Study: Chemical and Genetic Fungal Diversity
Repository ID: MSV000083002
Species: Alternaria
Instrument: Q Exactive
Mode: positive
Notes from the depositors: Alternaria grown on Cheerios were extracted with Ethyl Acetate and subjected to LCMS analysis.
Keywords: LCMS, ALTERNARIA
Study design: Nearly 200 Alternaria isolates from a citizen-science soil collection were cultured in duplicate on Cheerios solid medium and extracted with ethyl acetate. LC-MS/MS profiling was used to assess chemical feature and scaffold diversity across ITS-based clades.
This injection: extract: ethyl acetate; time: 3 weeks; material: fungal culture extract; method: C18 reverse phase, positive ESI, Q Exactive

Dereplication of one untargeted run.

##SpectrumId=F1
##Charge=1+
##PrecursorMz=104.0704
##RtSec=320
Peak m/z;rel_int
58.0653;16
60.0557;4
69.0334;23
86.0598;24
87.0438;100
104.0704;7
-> Composition C4H10NO2+; not identified further. Possibly formed in the source.

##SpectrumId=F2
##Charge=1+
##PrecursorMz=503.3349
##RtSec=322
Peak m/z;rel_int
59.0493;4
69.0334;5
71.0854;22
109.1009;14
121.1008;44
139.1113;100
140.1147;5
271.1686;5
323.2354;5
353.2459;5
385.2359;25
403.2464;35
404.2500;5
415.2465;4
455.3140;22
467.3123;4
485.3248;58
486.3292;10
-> Composition C30H47O6+; not identified further.

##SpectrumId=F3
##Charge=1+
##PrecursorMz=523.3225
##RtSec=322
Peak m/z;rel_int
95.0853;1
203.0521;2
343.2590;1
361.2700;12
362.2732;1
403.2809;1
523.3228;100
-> Composition C27H48NaO8+; not identified further.

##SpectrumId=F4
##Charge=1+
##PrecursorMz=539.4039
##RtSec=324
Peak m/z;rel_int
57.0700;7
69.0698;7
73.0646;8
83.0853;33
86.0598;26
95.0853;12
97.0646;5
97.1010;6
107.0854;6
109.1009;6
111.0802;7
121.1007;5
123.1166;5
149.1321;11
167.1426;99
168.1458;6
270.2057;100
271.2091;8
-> Composition C30H55N2O6+; not identified further.

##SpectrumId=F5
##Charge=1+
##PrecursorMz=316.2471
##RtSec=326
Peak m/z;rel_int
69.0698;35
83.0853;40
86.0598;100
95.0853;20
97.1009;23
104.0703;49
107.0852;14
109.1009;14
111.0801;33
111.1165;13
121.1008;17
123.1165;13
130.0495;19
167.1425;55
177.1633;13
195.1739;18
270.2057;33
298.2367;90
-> Composition C17H34NO4+; not identified further.

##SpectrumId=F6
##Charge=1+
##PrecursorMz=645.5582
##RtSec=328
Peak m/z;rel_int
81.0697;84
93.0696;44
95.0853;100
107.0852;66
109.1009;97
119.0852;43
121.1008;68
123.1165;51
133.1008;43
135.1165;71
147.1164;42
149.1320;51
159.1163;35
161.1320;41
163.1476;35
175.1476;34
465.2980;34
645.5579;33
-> The ion is best explained as C45H73O2+.

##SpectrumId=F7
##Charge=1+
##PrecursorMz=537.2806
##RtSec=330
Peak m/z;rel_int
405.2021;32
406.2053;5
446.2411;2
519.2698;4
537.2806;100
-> Ion C30H42NaO7+, likely [M+Na]+ of C30H42O7; structure open.
Candidates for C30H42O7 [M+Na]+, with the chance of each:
  0.22 Cucurbitacin I, CC(C)(O)C=CC(=O)C(C)(O)C1C(O)CC2(C)C3CC=C4C(C=C(O)C(=O)C4(C)C)C3(C)C(=O)CC12C
  0.78 not listed

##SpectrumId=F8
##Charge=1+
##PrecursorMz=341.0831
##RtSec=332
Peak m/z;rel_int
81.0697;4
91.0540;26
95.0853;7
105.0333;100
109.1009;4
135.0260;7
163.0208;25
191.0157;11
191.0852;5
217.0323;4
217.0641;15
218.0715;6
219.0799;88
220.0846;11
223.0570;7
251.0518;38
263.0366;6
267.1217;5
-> Ion C19H17O4S+, likely [M+H]+ of C19H16O4S; structure open.

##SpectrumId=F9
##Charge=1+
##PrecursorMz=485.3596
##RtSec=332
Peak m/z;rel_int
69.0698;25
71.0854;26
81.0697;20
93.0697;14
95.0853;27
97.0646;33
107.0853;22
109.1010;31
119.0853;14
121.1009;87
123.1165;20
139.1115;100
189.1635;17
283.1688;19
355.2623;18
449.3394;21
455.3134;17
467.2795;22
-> Composition C31H49O4+; not identified further.

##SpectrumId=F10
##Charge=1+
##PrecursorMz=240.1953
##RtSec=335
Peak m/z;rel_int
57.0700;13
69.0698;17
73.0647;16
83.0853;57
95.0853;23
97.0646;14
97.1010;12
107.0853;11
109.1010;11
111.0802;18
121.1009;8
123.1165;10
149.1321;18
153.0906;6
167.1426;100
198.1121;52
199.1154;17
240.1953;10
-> Composition C14H26NO2+; not identified further. Another ion of the same compound would help confirm this.

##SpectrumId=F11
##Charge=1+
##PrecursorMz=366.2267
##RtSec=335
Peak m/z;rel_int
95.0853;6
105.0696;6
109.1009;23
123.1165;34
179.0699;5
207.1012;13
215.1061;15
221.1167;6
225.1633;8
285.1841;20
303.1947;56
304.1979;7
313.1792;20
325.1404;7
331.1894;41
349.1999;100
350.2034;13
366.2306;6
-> Ion C20H32NO5+, likely [M+NH4]+ of C20H28O5; structure open.

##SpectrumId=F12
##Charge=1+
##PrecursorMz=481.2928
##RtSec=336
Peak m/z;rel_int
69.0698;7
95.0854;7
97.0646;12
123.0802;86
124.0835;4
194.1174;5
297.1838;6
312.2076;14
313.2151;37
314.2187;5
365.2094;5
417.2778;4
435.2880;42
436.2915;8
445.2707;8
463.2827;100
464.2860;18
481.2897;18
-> Composition C30H41O5+; not identified further.

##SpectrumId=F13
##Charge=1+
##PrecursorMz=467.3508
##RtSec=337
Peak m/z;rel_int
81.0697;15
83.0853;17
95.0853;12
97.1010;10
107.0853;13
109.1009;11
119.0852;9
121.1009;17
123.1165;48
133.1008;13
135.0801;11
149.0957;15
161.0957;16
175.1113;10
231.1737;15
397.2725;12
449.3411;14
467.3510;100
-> Composition C31H47O3+; not identified further.

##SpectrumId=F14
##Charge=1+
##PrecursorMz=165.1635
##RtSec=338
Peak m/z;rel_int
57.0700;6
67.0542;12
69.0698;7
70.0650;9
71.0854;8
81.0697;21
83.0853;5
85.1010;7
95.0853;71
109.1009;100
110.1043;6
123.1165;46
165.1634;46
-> Composition C12H21+; not identified further.
Candidates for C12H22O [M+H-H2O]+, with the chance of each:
  0.06 Geosmin, CC1CCCC2(C)CCCCC12O
  0.06 dodeca-3,5-dien-2-ol, CCCCCCC=CC=CC(C)O
  0.03 CCC=CC=CC(O)CCCCC (in silico)
  0.85 not listed

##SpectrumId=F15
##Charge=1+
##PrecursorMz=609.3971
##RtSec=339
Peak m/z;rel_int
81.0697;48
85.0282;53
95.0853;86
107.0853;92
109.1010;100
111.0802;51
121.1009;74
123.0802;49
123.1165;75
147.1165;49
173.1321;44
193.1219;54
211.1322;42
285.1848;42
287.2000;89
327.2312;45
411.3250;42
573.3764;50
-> Composition C34H57O9+; not identified further.

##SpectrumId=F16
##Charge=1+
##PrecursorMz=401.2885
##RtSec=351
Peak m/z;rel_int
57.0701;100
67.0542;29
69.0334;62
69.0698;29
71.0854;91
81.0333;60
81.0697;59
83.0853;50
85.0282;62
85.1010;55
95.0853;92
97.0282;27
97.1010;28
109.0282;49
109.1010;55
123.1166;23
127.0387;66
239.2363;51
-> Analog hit: Ascorbyl palmitate | CCCCCCCCCCCCCCCC(=O)OCC(O)C1OC(=O)C(O)=C1O | [M+H]+ | delta -13.9793 | +H2 -O. Likely C22H40O6, observed as [M+H]+. Most simply a carbonyl reduced to CH2, position undetermined. The link is tentative.

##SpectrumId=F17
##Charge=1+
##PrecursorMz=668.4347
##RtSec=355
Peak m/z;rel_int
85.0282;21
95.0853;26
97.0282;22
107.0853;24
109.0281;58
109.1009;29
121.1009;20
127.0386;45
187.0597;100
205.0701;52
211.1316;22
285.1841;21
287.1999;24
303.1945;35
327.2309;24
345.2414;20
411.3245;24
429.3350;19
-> Ion C36H62NO10+, likely [M+NH4]+ of C36H58O10; structure open.

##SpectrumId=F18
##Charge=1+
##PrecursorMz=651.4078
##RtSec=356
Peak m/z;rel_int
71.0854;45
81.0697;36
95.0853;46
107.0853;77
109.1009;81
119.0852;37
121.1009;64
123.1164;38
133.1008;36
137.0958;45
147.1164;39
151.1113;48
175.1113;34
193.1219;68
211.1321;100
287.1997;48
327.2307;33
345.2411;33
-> Composition C36H59O10+; not identified further.

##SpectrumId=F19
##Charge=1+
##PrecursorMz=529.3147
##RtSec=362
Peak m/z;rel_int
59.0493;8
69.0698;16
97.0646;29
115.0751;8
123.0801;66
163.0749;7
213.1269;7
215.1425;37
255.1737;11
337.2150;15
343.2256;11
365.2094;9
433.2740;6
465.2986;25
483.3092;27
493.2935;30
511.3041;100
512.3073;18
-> Composition C31H45O7+; not identified further.

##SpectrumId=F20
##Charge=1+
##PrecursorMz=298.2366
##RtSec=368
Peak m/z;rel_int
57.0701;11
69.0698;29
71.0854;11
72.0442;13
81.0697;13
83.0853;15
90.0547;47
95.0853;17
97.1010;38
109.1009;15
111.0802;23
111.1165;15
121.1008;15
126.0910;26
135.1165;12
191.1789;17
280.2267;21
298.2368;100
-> Composition C17H32NO3+; not identified further.

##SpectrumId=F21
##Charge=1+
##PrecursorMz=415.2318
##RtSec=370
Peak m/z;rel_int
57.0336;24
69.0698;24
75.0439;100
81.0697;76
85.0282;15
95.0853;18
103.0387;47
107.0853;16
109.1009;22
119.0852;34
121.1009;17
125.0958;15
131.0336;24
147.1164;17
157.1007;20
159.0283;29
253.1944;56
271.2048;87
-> Ion formula probably C21H35O8+.

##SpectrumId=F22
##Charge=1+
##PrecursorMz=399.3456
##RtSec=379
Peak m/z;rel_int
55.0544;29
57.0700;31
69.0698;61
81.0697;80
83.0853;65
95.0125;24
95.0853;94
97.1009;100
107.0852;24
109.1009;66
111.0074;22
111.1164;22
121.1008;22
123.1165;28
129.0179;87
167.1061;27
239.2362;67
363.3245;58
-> Ion C24H47O4+, likely [M+H]+ of C24H46O4; structure open.

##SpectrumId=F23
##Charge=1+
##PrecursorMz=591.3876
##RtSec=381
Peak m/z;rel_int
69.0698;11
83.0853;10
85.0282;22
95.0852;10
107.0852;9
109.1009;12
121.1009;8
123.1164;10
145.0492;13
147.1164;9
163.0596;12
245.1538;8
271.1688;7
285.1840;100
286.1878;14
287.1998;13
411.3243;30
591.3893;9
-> Composition C34H55O8+; not identified further.

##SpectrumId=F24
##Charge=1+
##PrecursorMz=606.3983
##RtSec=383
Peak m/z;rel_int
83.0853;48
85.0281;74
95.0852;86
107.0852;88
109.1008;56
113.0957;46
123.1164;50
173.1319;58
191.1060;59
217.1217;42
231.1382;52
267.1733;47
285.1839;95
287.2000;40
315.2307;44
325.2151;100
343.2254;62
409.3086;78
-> Ion C34H56NO8+, likely [M+NH4]+ of C34H52O8; structure open. Likely class: Steroids and steroid derivatives.

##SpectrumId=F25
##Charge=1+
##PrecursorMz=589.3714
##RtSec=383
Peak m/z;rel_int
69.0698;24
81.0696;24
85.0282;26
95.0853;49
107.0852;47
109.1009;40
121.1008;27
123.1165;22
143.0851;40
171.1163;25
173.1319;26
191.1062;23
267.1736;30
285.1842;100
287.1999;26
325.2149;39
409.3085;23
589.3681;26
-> Composition C34H53O8+; not identified further.

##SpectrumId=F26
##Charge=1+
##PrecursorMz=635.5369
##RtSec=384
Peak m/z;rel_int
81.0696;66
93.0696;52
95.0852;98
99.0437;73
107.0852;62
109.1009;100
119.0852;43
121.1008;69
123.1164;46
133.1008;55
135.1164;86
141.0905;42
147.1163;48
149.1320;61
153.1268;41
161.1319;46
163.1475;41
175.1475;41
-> Level 4: C43H70O3 | [M+H]+.

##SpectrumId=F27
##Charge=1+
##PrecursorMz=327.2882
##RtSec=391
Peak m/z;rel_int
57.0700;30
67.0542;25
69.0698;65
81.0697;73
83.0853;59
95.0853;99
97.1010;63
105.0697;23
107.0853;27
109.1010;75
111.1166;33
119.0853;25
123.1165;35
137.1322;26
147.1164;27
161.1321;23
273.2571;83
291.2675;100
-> Composition C20H39O3+; not identified further.

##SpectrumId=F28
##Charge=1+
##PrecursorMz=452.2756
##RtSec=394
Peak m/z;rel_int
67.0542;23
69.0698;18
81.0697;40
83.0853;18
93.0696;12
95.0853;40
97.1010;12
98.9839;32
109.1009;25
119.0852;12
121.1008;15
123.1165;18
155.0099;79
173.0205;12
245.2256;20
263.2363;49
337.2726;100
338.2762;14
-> Composition C21H43NO7P+; not identified further.

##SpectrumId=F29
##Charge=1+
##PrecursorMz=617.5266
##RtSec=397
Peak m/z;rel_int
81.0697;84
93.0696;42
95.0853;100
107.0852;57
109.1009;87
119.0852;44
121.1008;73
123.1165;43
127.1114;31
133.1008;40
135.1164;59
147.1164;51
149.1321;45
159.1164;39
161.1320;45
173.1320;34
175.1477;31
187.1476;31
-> Precursor ion composition C43H69O2+; no structure assigned.
